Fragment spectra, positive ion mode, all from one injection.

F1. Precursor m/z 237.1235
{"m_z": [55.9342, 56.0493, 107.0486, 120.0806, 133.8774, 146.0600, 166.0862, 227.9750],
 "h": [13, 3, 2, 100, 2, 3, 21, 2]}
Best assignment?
Likely formula C12H16N2O3 ([M+H]+, ion C12H17N2O3+). Likely class: Carboxylic acids and derivatives. It comes off at 152 s.
Possible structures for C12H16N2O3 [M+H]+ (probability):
  2-(ethylcarbamoylamino)-3-phenylpropanoic acid, CCNC(=O)NC(Cc1ccccc1)C(=O)O, p=14%
  Ala-phe, CC(N)C(=O)NC(Cc1ccccc1)C(=O)O, p=11%
  beta-Ala-Phe, NCCC(=O)NC(Cc1ccccc1)C(=O)O, p=5%
  not listed, p=70%
Assigned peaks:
  120.0806 C8H10N+
  166.0862 C9H12NO2+ (loss of C3H5NO)

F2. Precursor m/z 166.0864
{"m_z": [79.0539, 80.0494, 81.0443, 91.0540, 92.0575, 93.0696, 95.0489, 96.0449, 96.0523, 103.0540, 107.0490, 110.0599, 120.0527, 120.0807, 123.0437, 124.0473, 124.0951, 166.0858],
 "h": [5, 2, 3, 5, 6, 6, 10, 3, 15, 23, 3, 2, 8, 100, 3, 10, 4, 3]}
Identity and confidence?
Composition C9H12NO2+; not identified further. May be an in-source fragment. It comes off at 152 s.
Assigned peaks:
  79.0539 C6H7+ (loss of C3H5NO2)
  91.0540 C7H7+ (loss of C2H5NO2)
  93.0696 C7H9+ (loss of C2H3NO2)
  95.0489 C6H7O+ (loss of C3H5NO)
  103.0540 C8H7+ (loss of CH5NO2)
  120.0807 C8H10N+ (loss of CH2O2)
  166.0858 precursor

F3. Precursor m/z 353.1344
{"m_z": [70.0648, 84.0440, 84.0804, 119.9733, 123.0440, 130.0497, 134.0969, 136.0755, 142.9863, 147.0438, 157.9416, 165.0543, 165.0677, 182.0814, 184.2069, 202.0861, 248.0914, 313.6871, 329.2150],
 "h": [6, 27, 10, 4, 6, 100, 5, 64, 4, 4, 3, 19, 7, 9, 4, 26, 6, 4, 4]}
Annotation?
Likely formula C16H20N2O7 ([M+H]+, ion C16H21N2O7+). It comes off at 152 s.
Possible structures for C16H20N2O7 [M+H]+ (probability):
  CC(=O)NC(CCC(=O)NC(Cc1ccc(O)cc1)C(=O)O)C(=O)O (in silico), p=21%
  not listed, p=79%
Assigned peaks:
  70.0648 C4H8N+
  84.0440 C4H6NO+
  84.0804 C5H10N+
  123.0440 C7H7O2+
  130.0497 C5H8NO3+
  134.0969 C9H12N+
  136.0755 C8H10NO+
  165.0543 C9H9O3+
  182.0814 C9H12NO3+
  202.0861 C12H12NO2+
  248.0914 C13H14NO4+

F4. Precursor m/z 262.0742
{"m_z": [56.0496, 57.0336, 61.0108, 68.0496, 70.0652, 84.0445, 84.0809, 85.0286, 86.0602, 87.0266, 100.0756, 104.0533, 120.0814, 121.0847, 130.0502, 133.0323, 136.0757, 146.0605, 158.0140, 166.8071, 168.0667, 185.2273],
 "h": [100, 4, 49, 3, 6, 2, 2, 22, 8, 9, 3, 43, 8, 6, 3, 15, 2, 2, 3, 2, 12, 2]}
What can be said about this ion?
Composition C10H16NO5S+; not identified further. Likely class: Carboxylic acids and derivatives. It comes off at 154 s.
Possible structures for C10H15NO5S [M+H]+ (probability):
  CSCCC(NC(=O)C1CCC(=O)O1)C(=O)O (in silico), p=5%
  CSCCC(NC(=O)C1=COCCO1)C(=O)O, p=5%
  CSCCC(NC(=O)CCC(=O)C=O)C(=O)O (in silico), p=4%
  not listed, p=86%
Assigned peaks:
  56.0496 C3H6N+
  61.0108 C2H5S+
  70.0652 C4H8N+
  85.0286 C4H5O2+
  86.0602 C4H8NO+
  87.0266 C4H7S+
  104.0533 C4H10NS+
  120.0814 C8H10N+
  133.0323 C5H9O2S+

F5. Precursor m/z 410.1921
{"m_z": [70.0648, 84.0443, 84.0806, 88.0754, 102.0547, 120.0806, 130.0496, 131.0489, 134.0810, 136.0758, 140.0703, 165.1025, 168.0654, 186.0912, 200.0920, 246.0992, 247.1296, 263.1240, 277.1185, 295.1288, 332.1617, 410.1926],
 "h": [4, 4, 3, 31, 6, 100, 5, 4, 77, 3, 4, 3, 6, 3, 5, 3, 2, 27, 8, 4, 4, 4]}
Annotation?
Likely formula C19H27N3O7 ([M+H]+, ion C19H28N3O7+). It comes off at 155 s.
Assigned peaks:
  88.0754 C4H10NO+
  102.0547 C4H8NO2+
  120.0806 C8H10N+
  130.0496 C5H8NO3+
  134.0810 C5H12NO3+
  168.0654 C8H10NO3+
  200.0920 C9H14NO4+
  263.1240 C10H19N2O6+
  277.1185 C14H17N2O4+
  295.1288 C14H19N2O5+
  410.1926 precursor

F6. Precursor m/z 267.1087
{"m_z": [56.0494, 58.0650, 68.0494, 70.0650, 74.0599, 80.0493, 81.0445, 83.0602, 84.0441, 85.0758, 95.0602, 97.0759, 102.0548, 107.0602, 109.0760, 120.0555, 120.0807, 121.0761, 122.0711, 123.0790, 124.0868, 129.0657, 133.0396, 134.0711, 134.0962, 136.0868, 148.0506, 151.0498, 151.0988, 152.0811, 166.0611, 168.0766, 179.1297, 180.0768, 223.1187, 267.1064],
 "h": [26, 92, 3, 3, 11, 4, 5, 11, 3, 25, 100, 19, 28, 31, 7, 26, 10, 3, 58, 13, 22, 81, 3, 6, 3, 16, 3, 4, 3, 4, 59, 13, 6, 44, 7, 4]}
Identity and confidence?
Likely formula C11H14N4O4 ([M+H]+, ion C11H15N4O4+). It comes off at 157 s.
Assigned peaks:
  56.0494 C3H6N+
  58.0650 C3H8N+
  74.0599 C3H8NO+
  81.0445 C4H5N2+
  83.0602 C4H7N2+
  85.0758 C4H9N2+
  95.0602 C5H7N2+
  97.0759 C5H9N2+
  102.0548 C4H8NO2+
  107.0602 C6H7N2+
  109.0760 C6H9N2+
  120.0555 C6H6N3+
  120.0807 C8H10N+
  122.0711 C6H8N3+
  123.0790 C6H9N3+•
  124.0868 C6H10N3+
  129.0657 C5H9N2O2+
  134.0711 C7H8N3+
  136.0868 C7H10N3+
  151.0498 C7H7N2O2+
  152.0811 C7H10N3O+
  166.0611 C7H8N3O2+
  168.0766 C7H10N3O2+ (loss of C4H5NO2)
  179.1297 C9H15N4+ (loss of C2O4)
  180.0768 C8H10N3O2+ (loss of C3H5NO2)
  223.1187 C10H15N4O2+ (loss of CO2)
  267.1064 precursor

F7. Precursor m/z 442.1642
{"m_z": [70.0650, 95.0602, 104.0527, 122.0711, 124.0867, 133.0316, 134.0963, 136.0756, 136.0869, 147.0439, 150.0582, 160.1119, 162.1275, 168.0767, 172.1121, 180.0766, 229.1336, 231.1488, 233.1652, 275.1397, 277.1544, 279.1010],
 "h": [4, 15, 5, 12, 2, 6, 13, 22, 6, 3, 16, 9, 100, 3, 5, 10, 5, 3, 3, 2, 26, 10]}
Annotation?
Likely formula C19H27N3O7S ([M+H]+, ion C19H28N3O7S+). It comes off at 157 s.
Possible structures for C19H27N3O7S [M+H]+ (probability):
  CSCCC(NC(=O)CCC(NC(=O)C(N)Cc1ccc(O)cc1)C(=O)O)C(=O)O (in silico), p=16%
  Tyr-Glu-Met, CSCCC(NC(=O)C(CCC(=O)O)NC(=O)C(N)Cc1ccc(O)cc1)C(=O)O, p=5%
  not listed, p=79%
Assigned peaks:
  95.0602 C5H7N2+
  104.0527 C4H10NS+
  122.0711 C6H8N3+
  133.0316 C5H9O2S+
  134.0963 C9H12N+
  136.0756 C8H10NO+
  136.0869 C7H10N3+
  150.0582 C5H12NO2S+
  160.1119 C11H14N+
  162.1275 C11H16N+
  172.1121 C12H14N+
  180.0766 C8H10N3O2+
  229.1336 C14H17N2O+
  277.1544 C15H21N2O3+

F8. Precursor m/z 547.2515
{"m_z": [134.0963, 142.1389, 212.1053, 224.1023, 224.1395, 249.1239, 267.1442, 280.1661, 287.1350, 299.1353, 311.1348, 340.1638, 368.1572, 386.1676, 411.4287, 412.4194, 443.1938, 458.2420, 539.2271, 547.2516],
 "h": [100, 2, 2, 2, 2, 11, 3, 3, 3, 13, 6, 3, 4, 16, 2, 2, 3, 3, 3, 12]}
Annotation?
No confident match or formula. It comes off at 158 s.

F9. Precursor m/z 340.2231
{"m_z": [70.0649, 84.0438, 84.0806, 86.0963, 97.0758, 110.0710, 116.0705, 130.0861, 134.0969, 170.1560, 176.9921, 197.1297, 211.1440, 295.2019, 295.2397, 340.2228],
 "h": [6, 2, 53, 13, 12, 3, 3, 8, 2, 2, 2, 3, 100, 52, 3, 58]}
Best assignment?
Best ion formula, uncertain: C17H30N3O4+. It comes off at 159 s.
Assigned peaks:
  70.0649 C4H8N+
  84.0806 C5H10N+
  86.0963 C5H12N+
  97.0758 C5H9N2+
  130.0861 C6H12NO2+
  211.1440 C11H19N2O2+
  295.2019 C16H27N2O3+ (loss of CH3NO)
  340.2228 precursor

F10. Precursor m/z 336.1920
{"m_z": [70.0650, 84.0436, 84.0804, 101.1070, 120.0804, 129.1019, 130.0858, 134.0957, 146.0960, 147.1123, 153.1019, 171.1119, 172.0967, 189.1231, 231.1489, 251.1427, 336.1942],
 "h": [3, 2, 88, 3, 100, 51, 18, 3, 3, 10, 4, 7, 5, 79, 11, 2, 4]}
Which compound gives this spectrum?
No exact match. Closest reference: Phe-Gln, NC(=O)CCC(NC(=O)C(N)Cc1ccccc1)C(=O)O ([M+H]+ 294.1448), shifted by +42.0470 (+C3H6). Ion C17H26N3O4+, neutral C17H25N3O4. Treat the relationship as a lead only. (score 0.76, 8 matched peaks). It comes off at 161 s.
Assigned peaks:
  84.0436 C4H6NO+
  84.0804 C5H10N+
  101.1070 C5H13N2+
  120.0804 C8H10N+
  129.1019 C6H13N2O+
  130.0858 C6H12NO2+
  147.1123 C6H15N2O2+
  172.0967 C8H14NO3+
  189.1231 C8H17N2O3+
  336.1942 precursor

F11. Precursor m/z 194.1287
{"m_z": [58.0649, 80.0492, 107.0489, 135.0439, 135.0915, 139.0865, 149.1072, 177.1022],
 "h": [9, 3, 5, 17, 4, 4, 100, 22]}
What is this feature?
Composition C10H16N3O+; not identified further. It comes off at 162 s.
Assigned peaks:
  58.0649 C3H8N+
  107.0489 C7H7O+ (loss of C3H9N3)
  135.0915 C8H11N2+ (loss of C2H5NO)
  149.1072 C9H13N2+ (loss of CH3NO)
  177.1022 C10H13N2O+ (loss of NH3)

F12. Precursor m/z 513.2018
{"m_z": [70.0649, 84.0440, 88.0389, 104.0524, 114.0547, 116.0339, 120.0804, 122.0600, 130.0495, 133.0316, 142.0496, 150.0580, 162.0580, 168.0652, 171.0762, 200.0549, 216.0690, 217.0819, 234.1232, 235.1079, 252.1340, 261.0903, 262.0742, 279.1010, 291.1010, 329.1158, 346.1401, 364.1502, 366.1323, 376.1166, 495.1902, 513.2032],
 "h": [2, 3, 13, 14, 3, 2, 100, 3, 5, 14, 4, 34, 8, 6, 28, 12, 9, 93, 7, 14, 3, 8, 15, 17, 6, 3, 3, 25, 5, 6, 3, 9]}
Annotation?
Likely formula C22H32N4O8S ([M+H]+, ion C22H33N4O8S+). It comes off at 163 s.
Possible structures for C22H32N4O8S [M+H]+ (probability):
  CSCCC(NC(=O)CCC(NCC(NC(=O)C(N)Cc1ccccc1)C(=O)O)C(=O)O)C(=O)O (in silico), p=9%
  CSCCC(NC(=O)CCC(NC(=O)C(CO)NC(=O)C(N)Cc1ccccc1)C(=O)O)C(=O)O (in silico), p=3%
  not listed, p=88%
Assigned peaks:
  88.0389 C3H6NO2+
  104.0524 C4H10NS+
  120.0804 C8H10N+
  130.0495 C5H8NO3+
  133.0316 C5H9O2S+
  150.0580 C5H12NO2S+
  162.0580 C6H12NO2S+
  168.0652 C8H10NO3+
  171.0762 C7H11N2O3+
  200.0549 C8H10NO5+
  216.0690 C9H14NO3S+
  217.0819 C8H13N2O5+
  234.1232 C12H16N3O2+
  235.1079 C12H15N2O3+
  262.0742 C10H16NO5S+
  364.1502 C17H22N3O6+
  376.1166 C14H22N3O7S+
  513.2032 precursor

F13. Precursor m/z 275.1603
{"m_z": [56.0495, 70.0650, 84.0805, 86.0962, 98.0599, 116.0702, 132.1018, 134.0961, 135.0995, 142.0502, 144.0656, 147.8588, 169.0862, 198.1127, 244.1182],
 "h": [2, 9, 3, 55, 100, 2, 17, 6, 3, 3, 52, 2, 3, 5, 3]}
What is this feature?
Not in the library, but it fragments like gamma-Glutamylleucine (CC(C)CC(NC(=O)CCC(N)C(=O)O)C(=O)O) offset by +14.0157 = +CH2. So [M+H]+ of C12H22N2O5. Most simply one more CH2 (methylated form or homolog), position undetermined. The formula is firmer than the structure. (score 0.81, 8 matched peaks). It comes off at 164 s.
Assigned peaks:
  56.0495 C3H6N+
  70.0650 C4H8N+
  86.0962 C5H12N+
  98.0599 C5H8NO+
  116.0702 C5H10NO2+
  132.1018 C6H14NO2+
  142.0502 C6H8NO3+
  144.0656 C6H10NO3+
  169.0862 C9H13O3+
  198.1127 C10H16NO3+ (loss of C2H7NO2)
  244.1182 C11H18NO5+ (loss of CH5N)

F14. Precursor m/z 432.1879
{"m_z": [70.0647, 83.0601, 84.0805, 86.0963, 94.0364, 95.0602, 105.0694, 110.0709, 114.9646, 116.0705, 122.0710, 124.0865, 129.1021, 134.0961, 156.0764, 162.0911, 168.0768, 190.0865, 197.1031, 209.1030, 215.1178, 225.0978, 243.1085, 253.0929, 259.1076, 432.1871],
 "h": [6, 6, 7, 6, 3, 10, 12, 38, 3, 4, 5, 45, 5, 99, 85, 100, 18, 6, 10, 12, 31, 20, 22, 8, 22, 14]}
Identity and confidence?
Likely formula C20H25N5O6 ([M+H]+, ion C20H26N5O6+). Likely class: Carboxylic acids and derivatives. It comes off at 165 s.
Assigned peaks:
  70.0647 C4H8N+
  83.0601 C4H7N2+
  84.0805 C5H10N+
  86.0963 C5H12N+
  95.0602 C5H7N2+
  105.0694 C8H9+
  110.0709 C5H8N3+
  116.0705 C5H10NO2+
  122.0710 C6H8N3+
  124.0865 C6H10N3+
  129.1021 C6H13N2O+
  134.0961 C9H12N+
  156.0764 C6H10N3O2+
  162.0911 C10H12NO+
  168.0768 C7H10N3O2+
  190.0865 C11H12NO2+
  197.1031 C8H13N4O2+
  209.1030 C9H13N4O2+
  215.1178 C13H15N2O+
  225.0978 C9H13N4O3+
  243.1085 C9H15N4O4+
  253.0929 C10H13N4O4+
  259.1076 C14H15N2O3+
  432.1871 precursor

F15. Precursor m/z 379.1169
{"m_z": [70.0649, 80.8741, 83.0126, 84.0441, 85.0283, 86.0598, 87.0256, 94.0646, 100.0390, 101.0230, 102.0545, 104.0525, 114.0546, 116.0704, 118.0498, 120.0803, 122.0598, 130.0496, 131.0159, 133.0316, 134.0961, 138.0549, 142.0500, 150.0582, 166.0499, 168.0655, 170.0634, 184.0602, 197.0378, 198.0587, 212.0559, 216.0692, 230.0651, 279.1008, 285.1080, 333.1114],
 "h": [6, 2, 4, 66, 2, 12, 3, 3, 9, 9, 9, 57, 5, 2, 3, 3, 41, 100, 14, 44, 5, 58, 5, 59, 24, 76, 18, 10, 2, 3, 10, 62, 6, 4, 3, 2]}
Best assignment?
Likely formula C14H22N2O8S ([M+H]+, ion C14H23N2O8S+). Likely class: Carboxylic acids and derivatives. It comes off at 166 s.
Possible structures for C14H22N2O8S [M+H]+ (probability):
  CSCCC(NC(=O)CCC(NC(=O)CCC(=O)O)C(=O)O)C(=O)O (in silico), p=21%
  not listed, p=79%
Assigned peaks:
  70.0649 C4H8N+
  83.0126 C4H3O2+
  84.0441 C4H6NO+
  86.0598 C4H8NO+
  100.0390 C4H6NO2+
  101.0230 C4H5O3+
  102.0545 C4H8NO2+
  104.0525 C4H10NS+
  114.0546 C5H8NO2+
  122.0598 C7H8NO+
  130.0496 C5H8NO3+
  131.0159 C5H7O2S+
  133.0316 C5H9O2S+
  134.0961 C9H12N+
  138.0549 C7H8NO2+
  142.0500 C6H8NO3+
  150.0582 C5H12NO2S+
  166.0499 C8H8NO3+
  168.0655 C8H10NO3+
  170.0634 C8H12NOS+
  184.0602 C8H10NO4+
  212.0559 C9H10NO5+
  216.0692 C9H14NO3S+
  230.0651 C9H12NO6+
  279.1008 C10H19N2O5S+

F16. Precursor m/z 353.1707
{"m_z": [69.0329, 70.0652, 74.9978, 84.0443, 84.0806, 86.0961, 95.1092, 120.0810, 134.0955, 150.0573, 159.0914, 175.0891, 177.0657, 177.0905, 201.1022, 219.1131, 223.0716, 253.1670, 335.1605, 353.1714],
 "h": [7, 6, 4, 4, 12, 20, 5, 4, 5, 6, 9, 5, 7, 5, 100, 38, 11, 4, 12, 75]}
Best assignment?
Likely formula C17H24N2O6 ([M+H]+, ion C17H25N2O6+). It comes off at 167 s.
Assigned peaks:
  69.0329 C4H5O+
  70.0652 C4H8N+
  84.0443 C4H6NO+
  84.0806 C5H10N+
  86.0961 C5H12N+
  120.0810 C8H10N+
  134.0955 C9H12N+
  159.0914 C10H11N2+
  177.0657 C9H9N2O2+
  177.0905 C11H13O2+
  201.1022 C12H13N2O+
  219.1131 C12H15N2O2+
  223.0716 C10H11N2O4+
  335.1605 C17H23N2O5+ (loss of H2O)
  353.1714 precursor

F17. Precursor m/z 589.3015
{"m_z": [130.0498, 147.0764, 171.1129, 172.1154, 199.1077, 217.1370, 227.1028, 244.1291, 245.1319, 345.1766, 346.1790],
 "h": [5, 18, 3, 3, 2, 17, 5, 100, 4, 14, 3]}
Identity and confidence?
Likely formula C25H44N6O8S ([M+H]+, ion C25H45N6O8S+). Likely class: Polypeptides. It comes off at 169 s.
Assigned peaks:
  130.0498 C5H8NO3+
  147.0764 C5H11N2O3+
  217.1370 C10H21N2OS+
  244.1291 C10H18N3O4+
  345.1766 C14H25N4O6+

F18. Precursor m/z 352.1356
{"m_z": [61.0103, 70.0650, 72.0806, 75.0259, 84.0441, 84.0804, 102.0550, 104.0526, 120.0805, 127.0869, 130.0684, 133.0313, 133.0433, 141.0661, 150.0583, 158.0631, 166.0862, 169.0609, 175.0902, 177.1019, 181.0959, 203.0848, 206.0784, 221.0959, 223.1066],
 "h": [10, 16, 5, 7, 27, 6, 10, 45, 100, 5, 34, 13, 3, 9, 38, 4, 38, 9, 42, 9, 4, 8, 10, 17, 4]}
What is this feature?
Likely formula C13H25N3O4S2 ([M+H]+, ion C13H26N3O4S2+). It comes off at 170 s.
Possible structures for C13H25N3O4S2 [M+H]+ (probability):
  Met-Ala-Met, CSCCC(N)C(=O)NC(C)C(=O)NC(CCSC)C(=O)O, p=40%
  not listed, p=60%
Assigned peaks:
  61.0103 C2H5S+
  70.0650 C4H8N+
  72.0806 C4H10N+
  75.0259 C3H7S+
  84.0441 C4H6NO+
  84.0804 C5H10N+
  102.0550 C4H8NO2+
  104.0526 C4H10NS+
  120.0805 C8H10N+
  127.0869 C6H11N2O+
  130.0684 C6H12NS+
  133.0313 C5H9O2S+
  141.0661 C6H9N2O2+
  150.0583 C5H12NO2S+
  166.0862 C9H12NO2+
  169.0609 C7H9N2O3+
  175.0902 C7H15N2OS+
  177.1019 C10H13N2O+
  203.0848 C8H15N2O2S+
  206.0784 C7H16N3S2+
  221.0959 C8H17N2O3S+
  223.1066 C11H15N2O3+

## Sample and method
Organism or sample type: Amycolatopsis japonicum
Instrument: Orbitrap ID-X
Preparation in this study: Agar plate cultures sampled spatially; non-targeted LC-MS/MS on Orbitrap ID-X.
Setting: agar plate
Dataset: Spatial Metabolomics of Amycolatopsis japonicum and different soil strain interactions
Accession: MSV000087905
